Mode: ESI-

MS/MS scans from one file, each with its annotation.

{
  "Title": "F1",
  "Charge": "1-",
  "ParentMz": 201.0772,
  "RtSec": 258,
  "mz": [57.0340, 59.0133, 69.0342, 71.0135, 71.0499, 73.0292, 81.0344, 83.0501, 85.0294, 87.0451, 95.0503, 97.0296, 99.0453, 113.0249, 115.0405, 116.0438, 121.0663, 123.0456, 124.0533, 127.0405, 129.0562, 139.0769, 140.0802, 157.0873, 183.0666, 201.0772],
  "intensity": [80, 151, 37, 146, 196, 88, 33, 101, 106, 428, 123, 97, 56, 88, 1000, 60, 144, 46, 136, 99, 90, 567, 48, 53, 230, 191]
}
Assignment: Composition C9H13O5-; not identified further.
Assigned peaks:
  57.0340 C3H5O-
  59.0133 C2H3O2-
  71.0135 C3H3O2-
  71.0499 C4H7O-
  73.0292 C3H5O2-
  83.0501 C5H7O-
  85.0294 C4H5O2-
  87.0451 C4H7O2-
  95.0503 C6H7O-
  97.0296 C5H5O2-
  99.0453 C5H7O2-
  113.0249 C5H5O3- (loss of C4H8O2)
  115.0405 C5H7O3- (loss of C4H6O2)
  121.0663 C8H9O- (loss of CH4O4)
  123.0456 C7H7O2- (loss of C2H6O3)
  124.0533 C7H8O2-•
  127.0405 C6H7O3- (loss of C3H6O2)
  129.0562 C6H9O3- (loss of C3H4O2)
  139.0769 C8H11O2- (loss of CH2O3)
  157.0873 C8H13O3- (loss of CO2)
  183.0666 C9H11O4- (loss of H2O)
  201.0772 precursor

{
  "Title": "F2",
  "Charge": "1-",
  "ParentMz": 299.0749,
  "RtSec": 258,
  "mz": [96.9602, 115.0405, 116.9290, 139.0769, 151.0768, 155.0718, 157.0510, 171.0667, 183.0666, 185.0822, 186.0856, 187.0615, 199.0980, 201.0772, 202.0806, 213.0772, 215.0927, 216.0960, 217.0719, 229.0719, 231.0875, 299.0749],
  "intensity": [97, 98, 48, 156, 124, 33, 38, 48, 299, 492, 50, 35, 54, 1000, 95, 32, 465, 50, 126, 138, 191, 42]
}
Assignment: Composition C11H14F3O6-; not identified further. Another ion of the same compound would help confirm this.
Assigned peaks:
  115.0405 C5H7O3-
  217.0719 C9H13O6- (loss of C2HF3)
  229.0719 C10H13O6- (loss of CHF3)
  299.0749 precursor

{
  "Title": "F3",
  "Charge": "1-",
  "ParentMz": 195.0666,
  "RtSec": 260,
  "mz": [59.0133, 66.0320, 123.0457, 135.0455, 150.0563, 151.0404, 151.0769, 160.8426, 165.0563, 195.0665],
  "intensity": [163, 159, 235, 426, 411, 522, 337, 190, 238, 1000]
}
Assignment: Composition C10H11O4-; not identified further.
Assigned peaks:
  59.0133 C2H3O2-
  123.0457 C7H7O2- (loss of C3H4O2)
  135.0455 C8H7O2- (loss of C2H4O2)
  151.0404 C8H7O3- (loss of C2H4O)
  151.0769 C9H11O2- (loss of CO2)
  165.0563 C9H9O3- (loss of CH2O)
  195.0665 precursor

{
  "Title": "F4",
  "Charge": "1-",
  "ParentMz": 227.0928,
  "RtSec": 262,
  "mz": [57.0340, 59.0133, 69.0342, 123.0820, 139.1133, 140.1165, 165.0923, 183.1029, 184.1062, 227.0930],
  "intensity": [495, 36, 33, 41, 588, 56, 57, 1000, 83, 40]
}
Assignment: Ion C11H15O5-, likely [M-H]- of C11H16O5; structure open.
Assigned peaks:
  57.0340 C3H5O-
  123.0820 C8H11O-
  139.1133 C9H15O- (loss of C2O4)
  165.0923 C10H13O2- (loss of CH2O3)
  183.1029 C10H15O3- (loss of CO2)
  227.0930 precursor

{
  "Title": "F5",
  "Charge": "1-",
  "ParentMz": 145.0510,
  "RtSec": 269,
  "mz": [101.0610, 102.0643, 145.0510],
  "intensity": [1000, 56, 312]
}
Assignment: Composition C6H9O4-; not identified further. Class: Fatty Acyls.
Assigned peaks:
  101.0610 C5H9O2- (loss of CO2)
  145.0510 precursor

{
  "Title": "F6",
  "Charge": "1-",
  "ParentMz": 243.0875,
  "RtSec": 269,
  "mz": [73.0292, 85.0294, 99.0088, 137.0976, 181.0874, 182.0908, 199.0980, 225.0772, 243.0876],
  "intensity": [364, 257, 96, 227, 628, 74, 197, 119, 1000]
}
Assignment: Composition C11H15O6-; not identified further.
Assigned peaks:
  73.0292 C3H5O2-
  85.0294 C4H5O2-
  99.0088 C4H3O3-
  137.0976 C9H13O-
  181.0874 C10H13O3- (loss of CH2O3)
  199.0980 C10H15O4- (loss of CO2)
  225.0772 C11H13O5- (loss of H2O)
  243.0876 precursor

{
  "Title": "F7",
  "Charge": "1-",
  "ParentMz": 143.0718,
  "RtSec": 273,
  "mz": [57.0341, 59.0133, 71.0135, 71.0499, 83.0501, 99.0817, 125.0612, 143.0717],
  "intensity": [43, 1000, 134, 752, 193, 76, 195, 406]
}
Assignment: Composition C7H11O3-; not identified further. Class: Fatty Acyls.
Assigned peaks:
  57.0341 C3H5O- (loss of C4H6O2)
  59.0133 C2H3O2- (loss of C5H8O)
  71.0135 C3H3O2- (loss of C4H8O)
  71.0499 C4H7O- (loss of C3H4O2)
  83.0501 C5H7O- (loss of C2H4O2)
  99.0817 C6H11O- (loss of CO2)
  143.0717 precursor

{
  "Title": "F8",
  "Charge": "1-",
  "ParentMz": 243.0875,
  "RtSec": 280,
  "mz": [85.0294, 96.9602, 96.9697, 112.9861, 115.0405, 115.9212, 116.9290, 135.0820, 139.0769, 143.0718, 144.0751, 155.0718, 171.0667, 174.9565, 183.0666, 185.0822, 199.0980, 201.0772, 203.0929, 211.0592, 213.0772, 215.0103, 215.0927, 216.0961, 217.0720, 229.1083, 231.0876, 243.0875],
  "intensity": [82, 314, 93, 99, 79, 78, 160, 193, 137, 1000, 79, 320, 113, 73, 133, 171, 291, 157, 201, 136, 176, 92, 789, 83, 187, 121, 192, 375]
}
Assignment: Composition C11H15O6-; not identified further.
Assigned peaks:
  85.0294 C4H5O2-
  115.0405 C5H7O3-
  135.0820 C9H11O-
  139.0769 C8H11O2-
  143.0718 C7H11O3-
  155.0718 C8H11O3- (loss of C3H4O3)
  171.0667 C8H11O4- (loss of C3H4O2)
  183.0666 C9H11O4- (loss of C2H4O2)
  185.0822 C9H13O4- (loss of C2H2O2)
  199.0980 C10H15O4- (loss of CO2)
  201.0772 C9H13O5- (loss of C2H2O)
  213.0772 C10H13O5- (loss of CH2O)
  215.0927 C10H15O5- (loss of CO)
  217.0720 C9H13O6- (loss of C2H2)
  243.0875 precursor

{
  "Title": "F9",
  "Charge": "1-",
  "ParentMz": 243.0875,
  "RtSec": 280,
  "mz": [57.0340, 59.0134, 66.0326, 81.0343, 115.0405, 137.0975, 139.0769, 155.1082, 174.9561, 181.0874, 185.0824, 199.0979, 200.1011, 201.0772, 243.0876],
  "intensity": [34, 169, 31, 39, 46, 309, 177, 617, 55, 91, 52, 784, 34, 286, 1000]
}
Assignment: Composition C11H15O6-; not identified further.
Assigned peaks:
  57.0340 C3H5O-
  59.0134 C2H3O2-
  81.0343 C5H5O-
  115.0405 C5H7O3-
  137.0975 C9H13O-
  139.0769 C8H11O2-
  155.1082 C9H15O2- (loss of C2O4)
  181.0874 C10H13O3- (loss of CH2O3)
  185.0824 C9H13O4- (loss of C2H2O2)
  199.0979 C10H15O4- (loss of CO2)
  201.0772 C9H13O5- (loss of C2H2O)
  243.0876 precursor

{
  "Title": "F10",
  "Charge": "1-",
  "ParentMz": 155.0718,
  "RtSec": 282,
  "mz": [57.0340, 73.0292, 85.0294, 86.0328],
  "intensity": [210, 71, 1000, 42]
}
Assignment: Composition C8H11O3-; not identified further.
Assigned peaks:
  57.0340 C3H5O- (loss of C5H6O2)
  73.0292 C3H5O2- (loss of C5H6O)
  85.0294 C4H5O2- (loss of C4H6O)

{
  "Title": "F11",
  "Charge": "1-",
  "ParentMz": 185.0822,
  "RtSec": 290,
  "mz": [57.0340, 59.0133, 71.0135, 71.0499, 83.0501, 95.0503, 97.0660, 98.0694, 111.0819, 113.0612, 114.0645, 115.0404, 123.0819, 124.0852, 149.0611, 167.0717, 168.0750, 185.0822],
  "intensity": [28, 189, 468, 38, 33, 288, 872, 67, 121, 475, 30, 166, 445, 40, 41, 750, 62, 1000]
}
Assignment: Composition C9H13O4-; not identified further.
Assigned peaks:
  59.0133 C2H3O2-
  71.0135 C3H3O2-
  71.0499 C4H7O-
  95.0503 C6H7O- (loss of C3H6O3)
  97.0660 C6H9O- (loss of C3H4O3)
  111.0819 C7H11O- (loss of C2H2O3)
  113.0612 C6H9O2- (loss of C3H4O2)
  115.0404 C5H7O3- (loss of C4H6O)
  123.0819 C8H11O- (loss of CH2O3)
  149.0611 C9H9O2- (loss of 2 H2O)
  167.0717 C9H11O3- (loss of H2O)
  185.0822 precursor

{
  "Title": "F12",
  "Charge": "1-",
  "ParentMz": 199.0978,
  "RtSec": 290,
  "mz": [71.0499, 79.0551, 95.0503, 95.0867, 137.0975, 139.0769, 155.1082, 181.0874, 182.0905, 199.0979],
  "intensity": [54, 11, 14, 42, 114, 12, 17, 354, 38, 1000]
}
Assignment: Composition C10H15O4-; not identified further.
Assigned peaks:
  71.0499 C4H7O-
  95.0867 C7H11-
  137.0975 C9H13O- (loss of CH2O3)
  155.1082 C9H15O2- (loss of CO2)
  181.0874 C10H13O3- (loss of H2O)
  199.0979 precursor

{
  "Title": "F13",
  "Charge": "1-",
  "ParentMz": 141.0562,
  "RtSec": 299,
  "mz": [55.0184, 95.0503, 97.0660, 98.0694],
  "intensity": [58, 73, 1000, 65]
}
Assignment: Composition C7H9O3-; not identified further.
Assigned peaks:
  55.0184 C3H3O- (loss of C4H6O2)
  95.0503 C6H7O- (loss of CH2O2)
  97.0660 C6H9O- (loss of CO2)

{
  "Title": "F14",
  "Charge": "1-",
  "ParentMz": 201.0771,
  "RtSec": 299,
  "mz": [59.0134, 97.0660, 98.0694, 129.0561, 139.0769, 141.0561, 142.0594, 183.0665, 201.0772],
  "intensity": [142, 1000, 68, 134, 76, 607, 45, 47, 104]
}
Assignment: Composition C9H13O5-; not identified further.
Assigned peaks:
  59.0134 C2H3O2-
  97.0660 C6H9O-
  129.0561 C6H9O3- (loss of C3H4O2)
  139.0769 C8H11O2- (loss of CH2O3)
  141.0561 C7H9O3- (loss of C2H4O2)
  183.0665 C9H11O4- (loss of H2O)
  201.0772 precursor

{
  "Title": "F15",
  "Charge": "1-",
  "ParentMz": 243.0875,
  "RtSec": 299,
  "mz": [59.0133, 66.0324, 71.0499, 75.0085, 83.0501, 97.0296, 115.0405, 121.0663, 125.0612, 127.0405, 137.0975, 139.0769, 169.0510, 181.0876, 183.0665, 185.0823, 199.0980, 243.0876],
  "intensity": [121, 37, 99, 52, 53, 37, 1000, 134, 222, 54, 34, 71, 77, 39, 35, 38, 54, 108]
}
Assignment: Composition C11H15O6-; not identified further. Class: Keto acids and derivatives.
Assigned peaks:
  59.0133 C2H3O2-
  71.0499 C4H7O-
  75.0085 C2H3O3-
  83.0501 C5H7O-
  115.0405 C5H7O3-
  121.0663 C8H9O-
  127.0405 C6H7O3-
  139.0769 C8H11O2-
  169.0510 C8H9O4- (loss of C3H6O2)
  199.0980 C10H15O4- (loss of CO2)
  243.0876 precursor

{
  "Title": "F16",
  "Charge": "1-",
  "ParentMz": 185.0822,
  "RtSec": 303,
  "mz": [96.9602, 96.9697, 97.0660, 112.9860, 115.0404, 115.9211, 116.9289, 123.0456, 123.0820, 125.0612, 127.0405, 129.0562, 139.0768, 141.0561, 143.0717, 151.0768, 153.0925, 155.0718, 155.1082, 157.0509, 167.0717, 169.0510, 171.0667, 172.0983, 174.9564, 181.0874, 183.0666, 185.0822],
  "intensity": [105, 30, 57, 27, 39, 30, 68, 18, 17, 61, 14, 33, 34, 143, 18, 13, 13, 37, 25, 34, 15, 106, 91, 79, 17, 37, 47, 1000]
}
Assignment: Composition C9H13O4-; not identified further.
Assigned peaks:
  97.0660 C6H9O- (loss of C3H4O3)
  115.0404 C5H7O3- (loss of C4H6O)
  123.0456 C7H7O2- (loss of C2H6O2)
  123.0820 C8H11O- (loss of CH2O3)
  127.0405 C6H7O3- (loss of C3H6O)
  129.0562 C6H9O3- (loss of C3H4O)
  139.0768 C8H11O2- (loss of CH2O2)
  141.0561 C7H9O3- (loss of C2H4O)
  143.0717 C7H11O3- (loss of C2H2O)
  155.0718 C8H11O3- (loss of CH2O)
  157.0509 C7H9O4- (loss of C2H4)
  167.0717 C9H11O3- (loss of H2O)
  169.0510 C8H9O4- (loss of CH4)
  171.0667 C8H11O4- (loss of CH2)
  185.0822 precursor

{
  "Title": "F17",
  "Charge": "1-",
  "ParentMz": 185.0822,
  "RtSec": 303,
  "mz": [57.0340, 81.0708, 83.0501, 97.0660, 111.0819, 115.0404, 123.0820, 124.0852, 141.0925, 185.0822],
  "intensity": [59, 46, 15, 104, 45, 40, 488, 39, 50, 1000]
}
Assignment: Composition C9H13O4-; not identified further.
Assigned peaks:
  57.0340 C3H5O-
  81.0708 C6H9-
  97.0660 C6H9O- (loss of C3H4O3)
  111.0819 C7H11O- (loss of C2H2O3)
  115.0404 C5H7O3- (loss of C4H6O)
  123.0820 C8H11O- (loss of CH2O3)
  141.0925 C8H13O2- (loss of CO2)
  185.0822 precursor

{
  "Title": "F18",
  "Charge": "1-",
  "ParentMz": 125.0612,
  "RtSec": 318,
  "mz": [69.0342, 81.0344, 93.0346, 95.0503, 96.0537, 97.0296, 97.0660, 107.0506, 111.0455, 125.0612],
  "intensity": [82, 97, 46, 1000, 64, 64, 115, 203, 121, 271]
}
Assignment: Ion C7H9O2-, likely [M-H]- of C7H10O2; structure open.
Assigned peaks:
  69.0342 C4H5O- (loss of C3H4O)
  81.0344 C5H5O- (loss of C2H4O)
  93.0346 C6H5O- (loss of CH4O)
  95.0503 C6H7O- (loss of CH2O)
  97.0296 C5H5O2- (loss of C2H4)
  97.0660 C6H9O- (loss of CO)
  107.0506 C7H7O- (loss of H2O)
  111.0455 C6H7O2- (loss of CH2)
Structure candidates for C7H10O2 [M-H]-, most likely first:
  3,4-Dimethyl-1,2-cyclopentanedione, CC1CC(=O)C(=O)C1C, p=0.07
  3-(hydroxymethyl)-2-methylcyclopent-2-en-1-one, CC1=C(CO)CCC1=O, p=0.06
  CCC1=C(O)C(=O)CC1, p=0.04
  2-(hydroxymethylidene)-5-methylcyclopentan-1-one, CC1CCC(=CO)C1=O, p=0.04
  2-(Hydroxymethyl)-3-methylcyclopent-2-en-1-one, CC1=C(CO)C(=O)CC1, p=0.04
  other, p=0.75

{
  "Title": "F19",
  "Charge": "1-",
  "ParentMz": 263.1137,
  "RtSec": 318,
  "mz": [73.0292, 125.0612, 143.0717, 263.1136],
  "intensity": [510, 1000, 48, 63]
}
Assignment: Composition C11H19O7-; not identified further.
Assigned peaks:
  73.0292 C3H5O2-
  143.0717 C7H11O3-
  263.1136 precursor
Structure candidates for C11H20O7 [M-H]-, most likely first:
  CC1C(O)CC(C)(C(=O)O)OC1C(O)C(O)CO, p=0.16
  other, p=0.84

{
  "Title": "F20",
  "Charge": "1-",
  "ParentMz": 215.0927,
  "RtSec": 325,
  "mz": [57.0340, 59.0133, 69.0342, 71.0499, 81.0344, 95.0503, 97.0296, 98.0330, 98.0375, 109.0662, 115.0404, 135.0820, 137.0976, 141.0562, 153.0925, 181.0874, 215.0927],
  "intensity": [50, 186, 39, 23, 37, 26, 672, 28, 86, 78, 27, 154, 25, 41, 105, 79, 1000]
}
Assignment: Composition C10H15O5-; not identified further.
Assigned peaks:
  57.0340 C3H5O-
  59.0133 C2H3O2-
  69.0342 C4H5O-
  81.0344 C5H5O-
  97.0296 C5H5O2-
  109.0662 C7H9O-
  115.0404 C5H7O3-
  135.0820 C9H11O- (loss of CH4O4)
  141.0562 C7H9O3- (loss of C3H6O2)
  153.0925 C9H13O2- (loss of CH2O3)
  215.0927 precursor

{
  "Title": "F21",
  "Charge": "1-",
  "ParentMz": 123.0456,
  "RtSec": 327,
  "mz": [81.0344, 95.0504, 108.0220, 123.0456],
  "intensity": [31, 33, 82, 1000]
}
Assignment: Ion C7H7O2-, likely [M-H]- of C7H8O2; structure open.
Assigned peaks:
  81.0344 C5H5O- (loss of C2H2O)
  95.0504 C6H7O- (loss of CO)
  108.0220 C6H4O2-•
  123.0456 precursor
Structure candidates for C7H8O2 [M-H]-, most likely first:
  Methylhydroquinone, Cc1cc(O)ccc1O, p=0.07
  3-ethylcyclopent-3-ene-1,2-dione, CCC1=CCC(=O)C1=O, p=0.04
  4-Methoxyphenol, COc1ccc(O)cc1, p=0.03
  other, p=0.86

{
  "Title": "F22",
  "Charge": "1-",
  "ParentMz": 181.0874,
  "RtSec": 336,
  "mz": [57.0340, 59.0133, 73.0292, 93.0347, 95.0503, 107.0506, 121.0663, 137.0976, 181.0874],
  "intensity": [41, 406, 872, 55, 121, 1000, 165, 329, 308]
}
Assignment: Composition C10H13O3-; not identified further.
Assigned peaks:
  57.0340 C3H5O-
  59.0133 C2H3O2-
  73.0292 C3H5O2-
  93.0347 C6H5O- (loss of C4H8O2)
  95.0503 C6H7O- (loss of C4H6O2)
  107.0506 C7H7O- (loss of C3H6O2)
  121.0663 C8H9O- (loss of C2H4O2)
  137.0976 C9H13O- (loss of CO2)
  181.0874 precursor
